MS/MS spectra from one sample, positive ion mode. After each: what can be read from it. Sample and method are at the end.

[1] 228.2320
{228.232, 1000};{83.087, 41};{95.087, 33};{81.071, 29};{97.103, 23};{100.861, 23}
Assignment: Composition C14H30NO+; not identified further. Retention 28 s.
Peak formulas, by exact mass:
81.071: C6H9+ (C8H21NO lost)
83.087: C6H11+ (C8H19NO lost)
95.087: C7H11+ (C7H19NO lost)
228.232: C14H30NO+ (precursor)

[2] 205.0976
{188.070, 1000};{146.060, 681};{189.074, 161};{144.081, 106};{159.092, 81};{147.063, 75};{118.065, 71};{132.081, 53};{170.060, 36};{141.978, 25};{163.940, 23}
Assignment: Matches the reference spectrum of Tryptophan. Formula C11H12N2O2, ion [M+H]+, structure NC(Cc1c[nH]c2ccccc12)C(=O)O. The spectrum does not separate it from O=C(O)CNCc1c[nH]c2ccccc12. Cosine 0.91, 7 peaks. Retention 62 s.
Peak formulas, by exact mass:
118.065: C8H8N+ (C3H5NO2 lost)
132.081: C9H10N+ (C2H3NO2 lost)
144.081: C10H10N+ (CH3NO2 lost)
146.060: C9H8NO+ (C2H5NO lost)
159.092: C10H11N2+ (CH2O2 lost)
170.060: C11H8NO+ (H2O + NH3 lost)
188.070: C11H10NO2+ (NH3 lost)

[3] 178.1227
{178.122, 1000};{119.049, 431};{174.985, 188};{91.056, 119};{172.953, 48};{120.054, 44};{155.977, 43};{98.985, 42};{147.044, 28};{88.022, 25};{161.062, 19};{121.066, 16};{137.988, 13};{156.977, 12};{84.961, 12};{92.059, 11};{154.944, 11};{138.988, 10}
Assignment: Composition C11H16NO+; not identified further. Retention 82 s.
Peak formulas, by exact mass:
119.049: C8H7O+ (C3H9N lost)
178.122: C11H16NO+ (precursor)

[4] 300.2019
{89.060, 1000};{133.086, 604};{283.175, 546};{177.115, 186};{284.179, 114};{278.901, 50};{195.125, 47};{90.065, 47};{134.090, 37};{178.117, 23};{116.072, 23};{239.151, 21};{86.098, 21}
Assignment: Hexaethylene glycol, OCCOCCOCCOCCOCCOCCO; C12H26O7, [M+NH4]+. No standard was run. Retention 92 s.
Candidates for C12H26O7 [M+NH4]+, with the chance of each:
Hexaethylene glycol, OCCOCCOCCOCCOCCOCCO 0.93
not listed 0.07
Peak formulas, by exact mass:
89.060: C4H9O2+
133.086: C6H13O3+ (C6H17NO4 lost)
283.175: C12H27O7+ (NH3 lost)

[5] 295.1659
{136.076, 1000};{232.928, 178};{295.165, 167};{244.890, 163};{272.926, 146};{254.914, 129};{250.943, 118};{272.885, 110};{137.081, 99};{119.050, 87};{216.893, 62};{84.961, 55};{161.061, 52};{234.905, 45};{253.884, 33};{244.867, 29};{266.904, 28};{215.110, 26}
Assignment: C15H23N2O4+; most likely C15H22N2O4 as [M+H]+. No structure assigned. Retention 101 s.
Peak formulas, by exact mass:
119.050: C8H7O+ (C7H16N2O3 lost)
136.076: C8H10NO+ (C7H13NO3 lost)
295.165: C15H23N2O4+ (precursor)

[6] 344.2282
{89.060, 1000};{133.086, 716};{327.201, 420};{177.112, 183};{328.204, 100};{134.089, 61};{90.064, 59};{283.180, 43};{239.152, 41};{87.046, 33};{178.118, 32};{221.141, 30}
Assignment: heptaethylene glycol, OCCOCCOCCOCCOCCOCCOCCO; C14H30O8, [M+NH4]+. No standard was run. Retention 107 s.
Candidates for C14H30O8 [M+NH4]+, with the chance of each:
heptaethylene glycol, OCCOCCOCCOCCOCCOCCOCCO 0.96
not listed 0.04
Peak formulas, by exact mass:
89.060: C4H9O2+
133.086: C6H13O3+
177.112: C8H17O4+ (C6H17NO4 lost)
327.201: C14H31O8+ (NH3 lost)

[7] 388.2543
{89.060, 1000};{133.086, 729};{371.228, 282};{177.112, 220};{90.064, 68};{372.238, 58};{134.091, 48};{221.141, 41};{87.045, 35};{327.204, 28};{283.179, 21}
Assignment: Octaethylene glycol, OCCOCCOCCOCCOCCOCCOCCOCCO; C16H34O9, [M+NH4]+. No standard was run. Class: Organooxygen compounds. Retention 119 s.
Candidates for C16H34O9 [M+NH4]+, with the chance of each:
Octaethylene glycol, OCCOCCOCCOCCOCCOCCOCCOCCO 0.90
not listed 0.10
Peak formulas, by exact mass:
89.060: C4H9O2+
133.086: C6H13O3+
177.112: C8H17O4+
371.228: C16H35O9+ (NH3 lost)

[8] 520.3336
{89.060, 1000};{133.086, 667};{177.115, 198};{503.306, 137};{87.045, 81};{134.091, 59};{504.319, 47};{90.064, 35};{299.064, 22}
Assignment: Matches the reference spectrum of undecaethylene glycol. Formula C22H46O12, ion [M+NH4]+, structure OCCOCCOCCOCCOCCOCCOCCOCCOCCOCCOCCO. Retention 138 s.
Peak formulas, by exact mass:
87.045: C4H7O2+
89.060: C4H9O2+
133.086: C6H13O3+
177.115: C11H15NO+•
503.306: C22H47O12+ (NH3 lost)

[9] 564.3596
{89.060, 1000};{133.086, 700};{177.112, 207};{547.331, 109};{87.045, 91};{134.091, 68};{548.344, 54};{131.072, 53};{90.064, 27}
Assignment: dodecaethylene glycol, C24H50O13, [M+NH4]+, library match (level 2). SMILES OCCOCCOCCOCCOCCOCCOCCOCCOCCOCCOCCOCCO. Retention 143 s.
Peak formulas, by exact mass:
89.060: C4H9O2+
133.086: C6H13O3+
177.112: C8H17O4+
547.331: C24H51O13+ (NH3 lost)

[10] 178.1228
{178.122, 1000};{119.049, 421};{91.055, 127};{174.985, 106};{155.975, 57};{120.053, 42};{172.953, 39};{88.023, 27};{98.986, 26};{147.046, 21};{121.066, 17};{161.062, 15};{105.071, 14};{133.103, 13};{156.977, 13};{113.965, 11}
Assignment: Composition C11H16NO+; not identified further. Retention 144 s.
Peak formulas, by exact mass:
91.055: C7H7+ (C4H9NO lost)
119.049: C8H7O+ (C3H9N lost)
178.122: C11H16NO+ (precursor)

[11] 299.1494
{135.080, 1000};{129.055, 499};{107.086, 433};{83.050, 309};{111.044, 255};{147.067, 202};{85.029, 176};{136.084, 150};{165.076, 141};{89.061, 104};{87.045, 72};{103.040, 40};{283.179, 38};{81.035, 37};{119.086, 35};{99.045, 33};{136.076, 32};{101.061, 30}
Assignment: C15H23O6+; most likely C15H22O6 as [M+H]+. No structure assigned. Retention 160 s.
Candidates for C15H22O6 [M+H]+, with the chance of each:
Cc1ccc(C2OCC(O)C(C(O)C(O)CO)O2)cc1C 0.17
Cc1ccc(C2OC(CO)C(O)C(C(O)CO)O2)cc1C 0.08
Cc1ccc(C2OCC(O)C(C(O)C(O)CO)O2)c(C)c1 0.06
not listed 0.69
Peak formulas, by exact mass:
83.050: C5H7O+
85.029: C4H5O2+
87.045: C4H7O2+
107.086: C8H11+ (C7H12O6 lost)
111.044: C6H7O2+ (C9H16O4 lost)
129.055: C6H9O3+ (C9H14O3 lost)
135.080: C9H11O+ (C6H12O5 lost)
165.076: C6H13O5+ (C9H10O lost)

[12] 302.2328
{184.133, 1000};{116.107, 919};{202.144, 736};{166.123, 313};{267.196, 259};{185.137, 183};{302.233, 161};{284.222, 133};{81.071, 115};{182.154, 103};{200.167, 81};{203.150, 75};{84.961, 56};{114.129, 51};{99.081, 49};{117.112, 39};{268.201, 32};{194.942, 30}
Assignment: Composition C16H32NO4+; not identified further. Retention 176 s.
Peak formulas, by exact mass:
99.081: C6H11O+
116.107: C6H14NO+ (C10H18O3 lost)
166.123: C10H16NO+ (C6H16O3 lost)
182.154: C11H20NO+ (C5H12O3 lost)
184.133: C10H18NO2+ (C6H14O2 lost)
202.144: C10H20NO3+ (C6H12O lost)
267.196: C16H27O3+ (H2O + NH3 lost)
284.222: C16H30NO3+ (H2O lost)
302.233: C16H32NO4+ (precursor)

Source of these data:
Species named by the depositors: Homo sapiens
Mass spectrometer: Q Exactive
Preparation in this study: Soil swab extracts analysed by LC-MS/MS on a Q Exactive; injection blanks and an extraction blank included.
This injection: time: 10 days since placement; material: soil beneath corpse left hip; treatment: corpse decomposition; health: post rupture; setting: pine forest
Title: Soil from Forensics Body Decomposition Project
